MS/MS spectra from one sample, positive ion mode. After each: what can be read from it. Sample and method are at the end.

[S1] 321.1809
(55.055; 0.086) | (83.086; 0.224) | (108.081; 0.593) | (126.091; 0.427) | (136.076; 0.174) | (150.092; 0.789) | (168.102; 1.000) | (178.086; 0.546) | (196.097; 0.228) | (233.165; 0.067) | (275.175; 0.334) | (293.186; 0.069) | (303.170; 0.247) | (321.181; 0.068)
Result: Likely formula C17H24N2O4 ([M+H]+, ion C17H25N2O4+). RT = 3.6 min.
Peak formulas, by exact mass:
m/z 321.181 C17H25N2O4+ (precursor)
m/z 303.170 C17H23N2O3+ (H2O lost)
m/z 293.186 C16H25N2O3+ (CO lost)
m/z 275.175 C16H23N2O2+ (CH2O2 lost)
m/z 233.165 C14H21N2O+ (C3H4O3 lost)
m/z 196.097 C10H14NO3+
m/z 178.086 C10H12NO2+
m/z 168.102 C9H14NO2+
m/z 150.092 C9H12NO+
m/z 136.076 C8H10NO+
m/z 126.091 C7H12NO+
m/z 108.081 C7H10N+
m/z 83.086 C6H11+
m/z 55.055 C4H7+

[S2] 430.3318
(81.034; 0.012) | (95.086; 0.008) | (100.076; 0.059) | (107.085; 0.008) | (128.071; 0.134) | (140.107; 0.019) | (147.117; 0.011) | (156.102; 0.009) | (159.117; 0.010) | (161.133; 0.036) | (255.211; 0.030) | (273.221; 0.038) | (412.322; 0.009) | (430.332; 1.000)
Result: Ion formula C27H44NO3+; adduct and structure open. RT = 3.7 min.
Peak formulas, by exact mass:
m/z 430.332 C27H44NO3+ (precursor)
m/z 412.322 C27H42NO2+ (H2O lost)
m/z 273.221 C19H29O+
m/z 255.211 C19H27+
m/z 161.133 C12H17+
m/z 159.117 C12H15+
m/z 156.102 C8H14NO2+
m/z 147.117 C11H15+
m/z 140.107 C8H14NO+
m/z 128.071 C6H10NO2+
m/z 107.085 C8H11+
m/z 100.076 C5H10NO+
m/z 95.086 C7H11+
m/z 81.034 C5H5O+

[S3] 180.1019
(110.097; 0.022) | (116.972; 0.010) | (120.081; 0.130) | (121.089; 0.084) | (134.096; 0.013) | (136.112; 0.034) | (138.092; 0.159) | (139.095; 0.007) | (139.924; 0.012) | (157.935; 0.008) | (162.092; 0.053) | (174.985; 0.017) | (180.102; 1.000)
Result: Ion formula C10H14NO2+; adduct and structure open. RT = 3.7 min.
Peak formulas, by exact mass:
m/z 180.102 C10H14NO2+ (precursor)
m/z 162.092 C10H12NO+ (H2O lost)
m/z 138.092 C8H12NO+ (C2H2O lost)
m/z 136.112 C9H14N+ (CO2 lost)
m/z 134.096 C9H12N+ (CH2O2 lost)
m/z 121.089 C8H11N+•
m/z 120.081 C8H10N+ (C2H4O2 lost)
m/z 110.097 C7H12N+ (C3H2O2 lost)

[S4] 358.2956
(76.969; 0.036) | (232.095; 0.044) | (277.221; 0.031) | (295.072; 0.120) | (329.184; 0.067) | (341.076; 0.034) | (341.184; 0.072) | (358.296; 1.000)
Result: Not annotated. RT = 3.7 min

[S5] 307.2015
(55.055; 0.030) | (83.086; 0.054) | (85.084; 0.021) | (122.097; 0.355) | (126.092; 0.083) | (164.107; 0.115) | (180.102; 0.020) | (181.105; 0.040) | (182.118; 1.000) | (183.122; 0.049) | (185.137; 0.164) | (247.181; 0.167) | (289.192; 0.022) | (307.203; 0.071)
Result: Likely formula C17H26N2O3 ([M+H]+, ion C17H27N2O3+). RT = 3.7 min.
Peak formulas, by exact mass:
m/z 307.203 C17H27N2O3+ (precursor)
m/z 247.181 C15H23N2O+ (C2H4O2 lost)
m/z 182.118 C10H16NO2+
m/z 164.107 C10H14NO+
m/z 126.092 C7H12NO+
m/z 122.097 C8H12N+
m/z 83.086 C6H11+

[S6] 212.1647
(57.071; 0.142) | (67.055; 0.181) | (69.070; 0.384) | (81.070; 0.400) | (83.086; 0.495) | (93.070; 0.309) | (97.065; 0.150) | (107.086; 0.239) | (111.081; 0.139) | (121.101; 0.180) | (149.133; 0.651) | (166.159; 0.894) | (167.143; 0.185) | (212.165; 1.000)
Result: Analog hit: Dodecanedioic acid | O=C(O)CCCCCCCCCCC(=O)O | [M+H-H2O]+ | delta -0.9840 | +HN -O. That gives C12H22NO2+. Treat the relationship as a lead only. RT = 3.9 min.
Peak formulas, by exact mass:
m/z 212.165 C12H22NO2+ (precursor)
m/z 167.143 C11H19O+ (CH3NO lost)
m/z 166.159 C11H20N+ (CH2O2 lost)
m/z 149.133 C11H17+ (CH5NO2 lost)
m/z 121.101 C9H13+ (C3H9NO2 lost)
m/z 111.081 C7H11O+
m/z 107.086 C8H11+
m/z 97.065 C6H9O+
m/z 93.070 C7H9+
m/z 83.086 C6H11+
m/z 81.070 C6H9+
m/z 69.070 C5H9+
m/z 67.055 C5H7+
m/z 57.071 C4H9+

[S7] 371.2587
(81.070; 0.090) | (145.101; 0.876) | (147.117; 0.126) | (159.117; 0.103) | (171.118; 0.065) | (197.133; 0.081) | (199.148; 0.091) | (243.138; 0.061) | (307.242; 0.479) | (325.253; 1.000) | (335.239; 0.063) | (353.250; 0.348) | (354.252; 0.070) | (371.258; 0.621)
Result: Ion formula C24H35O3+; adduct and structure open. RT = 4.0 min.
Peak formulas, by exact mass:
m/z 371.258 C24H35O3+ (precursor)
m/z 353.250 C24H33O2+ (H2O lost)
m/z 335.239 C24H31O+ (2 H2O lost)
m/z 325.253 C23H33O+ (CH2O2 lost)
m/z 307.242 C23H31+ (CH2O2 + H2O lost)
m/z 243.138 C16H19O2+
m/z 199.148 C15H19+
m/z 197.133 C15H17+
m/z 171.118 C13H15+
m/z 159.117 C12H15+
m/z 147.117 C11H15+
m/z 145.101 C11H13+
m/z 81.070 C6H9+

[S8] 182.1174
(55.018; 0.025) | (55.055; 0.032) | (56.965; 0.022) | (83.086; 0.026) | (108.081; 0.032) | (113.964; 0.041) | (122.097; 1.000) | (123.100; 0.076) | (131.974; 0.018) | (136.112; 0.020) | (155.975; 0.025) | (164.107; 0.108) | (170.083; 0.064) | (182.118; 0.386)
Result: Likely formula C10H15NO2 ([M+H]+, ion C10H16NO2+). RT = 4.1 min.
Peak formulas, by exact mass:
m/z 182.118 C10H16NO2+ (precursor)
m/z 164.107 C10H14NO+ (H2O lost)
m/z 122.097 C8H12N+ (C2H4O2 lost)

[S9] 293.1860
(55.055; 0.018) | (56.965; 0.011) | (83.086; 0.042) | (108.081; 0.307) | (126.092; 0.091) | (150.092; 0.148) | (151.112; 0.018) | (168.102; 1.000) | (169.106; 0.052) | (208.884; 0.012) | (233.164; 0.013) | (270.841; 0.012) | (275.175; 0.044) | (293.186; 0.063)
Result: Ion formula C16H25N2O3+; adduct and structure open. RT = 4.1 min.
Peak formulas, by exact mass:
m/z 293.186 C16H25N2O3+ (precursor)
m/z 275.175 C16H23N2O2+ (H2O lost)
m/z 168.102 C9H14NO2+
m/z 150.092 C9H12NO+
m/z 126.092 C7H12NO+
m/z 108.081 C7H10N+
m/z 83.086 C6H11+

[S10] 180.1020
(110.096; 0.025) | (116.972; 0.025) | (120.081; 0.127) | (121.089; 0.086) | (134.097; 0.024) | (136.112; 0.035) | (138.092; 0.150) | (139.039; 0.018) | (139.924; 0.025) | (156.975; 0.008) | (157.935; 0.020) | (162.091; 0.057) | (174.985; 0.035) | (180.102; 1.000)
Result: Ion formula C10H14NO2+; adduct and structure open. May be an in-source fragment. RT = 4.2 min.
Peak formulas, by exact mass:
m/z 180.102 C10H14NO2+ (precursor)
m/z 162.091 C10H12NO+ (H2O lost)
m/z 138.092 C8H12NO+ (C2H2O lost)
m/z 136.112 C9H14N+ (CO2 lost)
m/z 134.097 C9H12N+ (CH2O2 lost)
m/z 121.089 C8H11N+•
m/z 120.081 C8H10N+ (C2H4O2 lost)
m/z 110.096 C7H12N+ (C3H2O2 lost)

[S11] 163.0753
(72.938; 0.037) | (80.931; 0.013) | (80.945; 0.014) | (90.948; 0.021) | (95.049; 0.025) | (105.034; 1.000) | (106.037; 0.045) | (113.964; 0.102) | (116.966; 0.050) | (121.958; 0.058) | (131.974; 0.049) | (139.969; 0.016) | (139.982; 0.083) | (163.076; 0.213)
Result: Ion formula C10H11O2+; adduct and structure open. RT = 4.2 min.
Peak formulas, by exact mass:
m/z 163.076 C10H11O2+ (precursor)
m/z 105.034 C7H5O+ (C3H6O lost)
Possible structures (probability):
3-hydroxypropyl benzoate, O=C(OCCCO)c1ccccc1 as [M+H-H2O]+, p=0.05
Benzoylacetone, CC(=O)CC(=O)c1ccccc1 as [M+H]+, p=0.05
Allyl benzoate, C=CCOC(=O)c1ccccc1 as [M+H]+, p=0.04
something else, p=0.86

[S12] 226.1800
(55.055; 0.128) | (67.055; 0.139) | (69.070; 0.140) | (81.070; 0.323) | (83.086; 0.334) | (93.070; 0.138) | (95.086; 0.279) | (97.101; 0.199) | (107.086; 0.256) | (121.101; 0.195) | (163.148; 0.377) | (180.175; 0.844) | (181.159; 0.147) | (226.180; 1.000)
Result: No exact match. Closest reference: FA 13:1;O2 ([M+H-H2O]+ 227.1642), shifted by -0.9840 (+HN -O). Ion formula C13H24NO2+. Suggests O replaced by NH (such as acid to amide). The formula is firmer than the structure. RT = 4.3 min.
Peak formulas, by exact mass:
m/z 226.180 C13H24NO2+ (precursor)
m/z 181.159 C12H21O+ (CH3NO lost)
m/z 180.175 C12H22N+ (CH2O2 lost)
m/z 163.148 C12H19+ (CH5NO2 lost)
m/z 121.101 C9H13+
m/z 107.086 C8H11+
m/z 97.101 C7H13+
m/z 95.086 C7H11+
m/z 93.070 C7H9+
m/z 83.086 C6H11+
m/z 81.070 C6H9+
m/z 69.070 C5H9+
m/z 67.055 C5H7+
m/z 55.055 C4H7+

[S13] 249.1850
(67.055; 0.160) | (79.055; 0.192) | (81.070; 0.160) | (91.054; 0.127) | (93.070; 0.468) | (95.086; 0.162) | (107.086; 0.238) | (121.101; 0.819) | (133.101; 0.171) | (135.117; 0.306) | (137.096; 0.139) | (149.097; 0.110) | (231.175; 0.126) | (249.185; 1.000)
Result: Ion formula C16H25O2+; adduct and structure open. RT = 4.4 min.
Peak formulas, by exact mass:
m/z 249.185 C16H25O2+ (precursor)
m/z 231.175 C16H23O+ (H2O lost)
m/z 149.097 C10H13O+
m/z 137.096 C9H13O+
m/z 135.117 C10H15+
m/z 133.101 C10H13+
m/z 121.101 C9H13+
m/z 107.086 C8H11+
m/z 95.086 C7H11+
m/z 93.070 C7H9+
m/z 91.054 C7H7+
m/z 81.070 C6H9+
m/z 79.055 C6H7+
m/z 67.055 C5H7+

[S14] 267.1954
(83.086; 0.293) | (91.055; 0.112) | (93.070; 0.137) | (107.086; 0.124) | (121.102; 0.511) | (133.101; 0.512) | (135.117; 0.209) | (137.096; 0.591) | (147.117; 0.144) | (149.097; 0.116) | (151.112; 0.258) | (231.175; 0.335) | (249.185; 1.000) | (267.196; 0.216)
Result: Ion formula C16H27O3+; adduct and structure open. RT = 4.5 min.
Peak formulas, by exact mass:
m/z 267.196 C16H27O3+ (precursor)
m/z 249.185 C16H25O2+ (H2O lost)
m/z 231.175 C16H23O+ (2 H2O lost)
m/z 151.112 C10H15O+
m/z 149.097 C10H13O+
m/z 147.117 C11H15+
m/z 137.096 C9H13O+
m/z 135.117 C10H15+
m/z 133.101 C10H13+
m/z 121.102 C9H13+
m/z 107.086 C8H11+
m/z 93.070 C7H9+
m/z 91.055 C7H7+
m/z 83.086 C6H11+

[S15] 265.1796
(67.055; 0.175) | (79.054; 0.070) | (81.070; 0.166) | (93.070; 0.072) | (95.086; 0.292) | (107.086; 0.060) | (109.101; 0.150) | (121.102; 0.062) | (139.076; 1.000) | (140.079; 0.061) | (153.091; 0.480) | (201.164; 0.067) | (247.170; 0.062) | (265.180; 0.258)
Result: Ion formula C16H25O3+; adduct and structure open. RT = 4.6 min.
Peak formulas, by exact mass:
m/z 265.180 C16H25O3+ (precursor)
m/z 247.170 C16H23O2+ (H2O lost)
m/z 201.164 C15H21+ (CH2O2 + H2O lost)
m/z 153.091 C9H13O2+
m/z 139.076 C8H11O2+
m/z 121.102 C9H13+
m/z 109.101 C8H13+
m/z 107.086 C8H11+
m/z 95.086 C7H11+
m/z 93.070 C7H9+
m/z 81.070 C6H9+
m/z 79.054 C6H7+
m/z 67.055 C5H7+

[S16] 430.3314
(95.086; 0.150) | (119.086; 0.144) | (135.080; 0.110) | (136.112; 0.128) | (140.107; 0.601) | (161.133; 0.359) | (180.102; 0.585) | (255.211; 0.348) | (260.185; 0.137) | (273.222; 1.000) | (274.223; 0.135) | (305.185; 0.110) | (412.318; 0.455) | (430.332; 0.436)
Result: Ion formula C27H44NO3+; adduct and structure open. RT = 4.6 min.
Peak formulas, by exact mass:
m/z 430.332 C27H44NO3+ (precursor)
m/z 273.222 C19H29O+
m/z 255.211 C19H27+
m/z 180.102 C10H14NO2+
m/z 161.133 C12H17+
m/z 140.107 C8H14NO+
m/z 136.112 C9H14N+
m/z 135.080 C9H11O+
m/z 119.086 C9H11+
m/z 95.086 C7H11+

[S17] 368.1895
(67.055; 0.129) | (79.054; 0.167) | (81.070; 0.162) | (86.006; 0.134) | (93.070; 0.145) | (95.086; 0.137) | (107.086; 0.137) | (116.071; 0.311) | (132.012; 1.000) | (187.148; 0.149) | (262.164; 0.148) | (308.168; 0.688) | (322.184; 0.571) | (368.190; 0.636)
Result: Likely formula C19H29NO4S ([M+H]+, ion C19H30NO4S+). RT = 4.6 min.
Peak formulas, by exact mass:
m/z 368.190 C19H30NO4S+ (precursor)
m/z 322.184 C18H28NO2S+ (CH2O2 lost)
m/z 308.168 C17H26NO2S+ (C2H4O2 lost)
m/z 262.164 C16H24NS+
m/z 187.148 C14H19+
m/z 132.012 C4H6NO2S+
m/z 116.071 C5H10NO2+
m/z 107.086 C8H11+
m/z 95.086 C7H11+
m/z 93.070 C7H9+
m/z 86.006 C3H4NS+
m/z 81.070 C6H9+
m/z 79.054 C6H7+
m/z 67.055 C5H7+

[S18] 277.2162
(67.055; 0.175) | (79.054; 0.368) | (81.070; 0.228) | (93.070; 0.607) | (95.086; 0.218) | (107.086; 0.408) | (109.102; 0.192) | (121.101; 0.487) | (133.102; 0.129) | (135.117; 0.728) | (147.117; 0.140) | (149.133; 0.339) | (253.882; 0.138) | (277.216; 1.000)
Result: Ion formula C18H29O2+; adduct and structure open. Class: Fatty Acyls. RT = 4.6 min.
Peak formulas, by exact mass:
m/z 277.216 C18H29O2+ (precursor)
m/z 149.133 C11H17+
m/z 147.117 C11H15+
m/z 135.117 C10H15+
m/z 133.102 C10H13+
m/z 121.101 C9H13+
m/z 109.102 C8H13+
m/z 107.086 C8H11+
m/z 95.086 C7H11+
m/z 93.070 C7H9+
m/z 81.070 C6H9+
m/z 79.054 C6H7+
m/z 67.055 C5H7+

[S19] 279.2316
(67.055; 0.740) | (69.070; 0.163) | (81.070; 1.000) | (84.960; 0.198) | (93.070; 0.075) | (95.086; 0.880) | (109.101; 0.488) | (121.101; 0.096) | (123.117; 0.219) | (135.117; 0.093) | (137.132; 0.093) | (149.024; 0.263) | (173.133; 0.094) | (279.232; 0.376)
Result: Ion formula C18H31O2+; adduct and structure open. RT = 4.7 min.
Peak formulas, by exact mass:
m/z 279.232 C18H31O2+ (precursor)
m/z 137.132 C10H17+
m/z 135.117 C10H15+
m/z 123.117 C9H15+
m/z 121.101 C9H13+
m/z 109.101 C8H13+
m/z 95.086 C7H11+
m/z 93.070 C7H9+
m/z 81.070 C6H9+
m/z 69.070 C5H9+
m/z 67.055 C5H7+

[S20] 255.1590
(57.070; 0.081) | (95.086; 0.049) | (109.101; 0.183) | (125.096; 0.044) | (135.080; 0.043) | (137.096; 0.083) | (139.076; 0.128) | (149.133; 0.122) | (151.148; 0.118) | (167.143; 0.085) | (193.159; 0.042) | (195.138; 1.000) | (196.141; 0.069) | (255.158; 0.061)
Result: Likely formula C14H22O4 ([M+H]+, ion C14H23O4+). RT = 4.8 min.
Peak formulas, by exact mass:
m/z 255.158 C14H23O4+ (precursor)
m/z 195.138 C12H19O2+ (C2H4O2 lost)
m/z 193.159 C13H21O+ (CH2O3 lost)
m/z 167.143 C11H19O+ (C3H4O3 lost)
m/z 151.148 C11H19+
m/z 149.133 C11H17+
m/z 139.076 C8H11O2+
m/z 137.096 C9H13O+
m/z 135.080 C9H11O+
m/z 125.096 C8H13O+
m/z 109.101 C8H13+
m/z 95.086 C7H11+
m/z 57.070 C4H9+

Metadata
Organism or sample type: Homo sapiens
Instrument: Q Exactive
Material: feces
Method: C18 RP-UHPLC Q Exactive positive
Study: Mass Spectrometric Assessment of Swabs Used for Sample Collection
